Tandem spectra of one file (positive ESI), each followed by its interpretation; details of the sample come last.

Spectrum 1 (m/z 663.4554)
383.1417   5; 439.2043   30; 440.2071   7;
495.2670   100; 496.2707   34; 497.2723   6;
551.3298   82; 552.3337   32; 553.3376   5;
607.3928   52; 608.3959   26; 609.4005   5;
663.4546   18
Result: Level 2: Tris(2,4-di-tert-butylphenyl)phosphate | C42H63O4P | [M+H]+ | CC(C)(C)c1cc(C(C)(C)C)ccc1OP(=O)(Oc1ccc(C(C)(C)C)cc1C(C)(C)C)Oc1ccc(C(C)(C)C)cc1C(C)(C)C Isomers are not excluded. Class: Organic acids and derivatives / Organic phosphoric acids and derivatives. RT 708 s.
Peaks:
  663.4546 C42H64O4P+ precursor
  607.3928 C38H56O4P+ loss of C4H8
  551.3298 C34H48O4P+ loss of C8H16
  495.2670 C30H40O4P+ loss of C12H24
  439.2043 C26H32O4P+
  383.1417 C22H24O4P+

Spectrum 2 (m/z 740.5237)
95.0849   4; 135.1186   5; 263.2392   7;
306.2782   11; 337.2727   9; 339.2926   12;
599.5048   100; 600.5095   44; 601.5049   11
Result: Fragments are those of a phosphatidylethanolamine. Mass fits PE 36:4, C41H74NO8P, as [M+H]+. Sum composition; the individual chains are not resolved. RT 713 s.
Peaks:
  599.5048 C39H67O4+ loss of C2H8NO4P
  339.2926 C24H37N+•
  95.0849 C7H11+

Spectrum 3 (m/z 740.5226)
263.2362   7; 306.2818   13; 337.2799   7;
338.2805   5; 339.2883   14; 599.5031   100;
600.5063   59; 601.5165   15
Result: phosphatidylethanolamine; PE 36:4; C41H74NO8P; [M+H]+. RT 715 s.
Peaks:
  599.5031 C39H67O4+ loss of C2H8NO4P

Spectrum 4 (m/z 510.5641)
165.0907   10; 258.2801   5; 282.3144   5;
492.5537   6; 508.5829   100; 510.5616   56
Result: No annotation. RT 748 s.

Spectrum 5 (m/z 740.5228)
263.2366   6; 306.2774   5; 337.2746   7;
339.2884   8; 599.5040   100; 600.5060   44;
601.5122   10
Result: Fragments are those of a phosphatidylethanolamine. Mass fits PE 36:4, C41H74NO8P, as [M+H]+. RT 786 s.
Peaks:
  599.5040 C39H67O4+ loss of C2H8NO4P
  337.2746 C21H37O3+
  263.2366 C18H31O+

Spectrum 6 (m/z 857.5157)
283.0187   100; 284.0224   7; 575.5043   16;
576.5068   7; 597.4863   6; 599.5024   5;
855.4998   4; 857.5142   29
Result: C43H79NaO13P+; most likely C43H79O13P as [M+Na]+. No structure assigned. Likely class: Glycerophospholipids. RT 788 s.
Peaks:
  857.5142 C43H79NaO13P+ precursor
  283.0187 C6H13NaO9P+

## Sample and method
Source given for the study: food metagenome
Instrument: maXis
Run details: method: C18 RP-UHPLC, positive mode, Bruker maXis Impact; food type: Pine_nuts_Pignolias; setting: food; extract: ethanol; material: pine nut, Trader Joe's; dry toasted
Dataset: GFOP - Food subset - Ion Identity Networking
